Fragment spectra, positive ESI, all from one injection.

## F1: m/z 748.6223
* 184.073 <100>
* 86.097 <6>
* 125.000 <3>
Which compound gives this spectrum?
Lipid PC O-34:0 (C42H86NO7P, [M+H]+); chains and positions are not fixed. Retention time: 11.5 min.
Peak formulas, by exact mass: 184.073: C5H15NO4P+ | 86.097: C5H12N+

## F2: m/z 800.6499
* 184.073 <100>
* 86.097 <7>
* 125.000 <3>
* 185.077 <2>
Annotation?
ether phosphatidylcholine; PC O-38:2; C46H90NO7P; [M+H]+. Retention time: 11.7 min.
Peak formulas, by exact mass: 184.073: C5H15NO4P+ | 86.097: C5H12N+

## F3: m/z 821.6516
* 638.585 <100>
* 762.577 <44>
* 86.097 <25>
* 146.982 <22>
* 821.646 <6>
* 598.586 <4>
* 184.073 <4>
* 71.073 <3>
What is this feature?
C46H91N2NaO6P+; most likely C46H91N2O6P as [M+Na]+. No structure assigned. Class: Sphingolipids. Retention time: 11.5 min.
Peak formulas, by exact mass: 821.646: C46H91N2NaO6P+ precursor | 762.577: C43H82NNaO6P+ (C3H9N lost) | 638.585: C41H77NNaO2+ | 146.982: C2H5NaO4P+ | 86.097: C5H12N+

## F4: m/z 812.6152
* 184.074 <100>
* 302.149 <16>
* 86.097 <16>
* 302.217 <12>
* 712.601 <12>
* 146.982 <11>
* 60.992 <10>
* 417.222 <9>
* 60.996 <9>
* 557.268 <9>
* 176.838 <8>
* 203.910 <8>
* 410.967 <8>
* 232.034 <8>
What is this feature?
Ion formula C44H88NNaO8P+; adduct and structure open. This ion alone may not settle the call. Retention time: 11.8 min.
Peak formulas, by exact mass: 302.149: C12H26NNaO4P+ | 146.982: C2H5NaO4P+ | 86.097: C5H12N+ | 60.992: CHO3+

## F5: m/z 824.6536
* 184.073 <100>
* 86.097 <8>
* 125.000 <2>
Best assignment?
Lipid: PC O-40:4 (C48H90NO7P, [M+H]+). Retention time: 11.5 min.
Peak formulas, by exact mass: 184.073: C5H15NO4P+ | 86.097: C5H12N+

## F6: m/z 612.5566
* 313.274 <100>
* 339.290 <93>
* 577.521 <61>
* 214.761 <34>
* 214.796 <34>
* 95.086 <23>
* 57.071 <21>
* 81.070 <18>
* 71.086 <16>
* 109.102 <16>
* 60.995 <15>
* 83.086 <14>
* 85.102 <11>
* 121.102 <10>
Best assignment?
[M+NH4]+ of DG 16:0_18:1, C37H70O5 (rule-based lipid annotation). Retention time: 11.6 min.
Peak formulas, by exact mass: 577.521: C37H69O4+ (H2O + NH3 lost) | 339.290: C21H39O3+ | 313.274: C19H37O3+ | 121.102: C9H13+ | 109.102: C8H13+ | 95.086: C7H11+ | 85.102: C6H13+ | 83.086: C6H11+ | 81.070: C6H9+ | 71.086: C5H11+ | 57.071: C4H9+

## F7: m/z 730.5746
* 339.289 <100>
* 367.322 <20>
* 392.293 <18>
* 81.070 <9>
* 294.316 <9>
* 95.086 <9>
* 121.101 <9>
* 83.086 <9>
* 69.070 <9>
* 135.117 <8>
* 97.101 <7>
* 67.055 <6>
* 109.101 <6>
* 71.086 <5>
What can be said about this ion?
Ion formula C41H81NO7P+; adduct and structure open. Class: Glycerophospholipids. Retention time: 11.7 min.
Peak formulas, by exact mass: 392.293: C20H43NO4P+ | 367.322: C23H43O3+ | 339.289: C21H39O3+ | 294.316: C20H40N+ | 135.117: C10H15+ | 121.101: C9H13+ | 109.101: C8H13+ | 97.101: C7H13+ | 95.086: C7H11+ | 83.086: C6H11+ | 81.070: C6H9+ | 71.086: C5H11+ | 69.070: C5H9+ | 67.055: C5H7+

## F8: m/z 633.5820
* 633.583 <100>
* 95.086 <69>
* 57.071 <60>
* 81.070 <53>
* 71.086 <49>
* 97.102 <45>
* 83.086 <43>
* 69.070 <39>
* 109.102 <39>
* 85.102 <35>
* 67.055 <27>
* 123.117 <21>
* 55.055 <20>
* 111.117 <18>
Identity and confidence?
Ion formula C41H77O4+; adduct and structure open. Class: Glycerolipids. Retention time: 11.9 min.
Peak formulas, by exact mass: 633.583: C41H77O4+ precursor | 123.117: C9H15+ | 111.117: C8H15+ | 109.102: C8H13+ | 97.102: C7H13+ | 95.086: C7H11+ | 85.102: C6H13+ | 83.086: C6H11+ | 81.070: C6H9+ | 71.086: C5H11+ | 69.070: C5H9+ | 67.055: C5H7+ | 57.071: C4H9+ | 55.055: C4H7+

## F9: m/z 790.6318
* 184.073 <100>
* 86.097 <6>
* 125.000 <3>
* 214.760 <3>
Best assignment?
Fragments are those of a phosphatidylcholine. Mass fits PC 36:0, C44H88NO8P, as [M+H]+. Retention time: 11.7 min.
Peak formulas, by exact mass: 184.073: C5H15NO4P+ | 86.097: C5H12N+

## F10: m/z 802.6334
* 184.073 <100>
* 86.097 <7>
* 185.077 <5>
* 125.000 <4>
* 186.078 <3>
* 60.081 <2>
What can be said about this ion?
Fragments are those of a phosphatidylcholine. Mass fits PC 37:1, C45H88NO8P, as [M+H]+. Retention time: 11.5 min.
Peak formulas, by exact mass: 184.073: C5H15NO4P+ | 86.097: C5H12N+

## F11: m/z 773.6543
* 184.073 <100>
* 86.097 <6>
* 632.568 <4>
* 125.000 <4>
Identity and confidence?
Fragments are those of a sphingomyelin. Mass fits SM 39:1;O2, C44H89N2O6P, as [M+H]+. Retention time: 11.5 min.
Peak formulas, by exact mass: 184.073: C5H15NO4P+ | 86.097: C5H12N+

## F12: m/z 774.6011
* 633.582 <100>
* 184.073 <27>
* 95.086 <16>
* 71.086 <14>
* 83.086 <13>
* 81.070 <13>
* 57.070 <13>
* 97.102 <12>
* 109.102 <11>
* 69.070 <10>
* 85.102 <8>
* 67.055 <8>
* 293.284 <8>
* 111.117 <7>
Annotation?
Ion formula C43H85NO8P+; adduct and structure open. Class: Glycerophospholipids. Retention time: 11.9 min.
Peak formulas, by exact mass: 633.582: C41H77O4+ | 293.284: C20H37O+ | 184.073: C5H15NO4P+ | 111.117: C8H15+ | 109.102: C8H13+ | 97.102: C7H13+ | 95.086: C7H11+ | 85.102: C6H13+ | 83.086: C6H11+ | 81.070: C6H9+ | 71.086: C5H11+ | 69.070: C5H9+ | 67.055: C5H7+ | 57.070: C4H9+

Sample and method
Species: Mus musculus
Acquired on: Thermo Q Exactive HF-X Orbitrap
Extract: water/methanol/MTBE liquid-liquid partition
Material: liver
Genotype: p53 K316P mutant
Strain: C57BL/6J
Method: reversed phase C18 lipidomics, positive/negative switching
This injection: experimental factor(s): p53 K316P m/m
Title: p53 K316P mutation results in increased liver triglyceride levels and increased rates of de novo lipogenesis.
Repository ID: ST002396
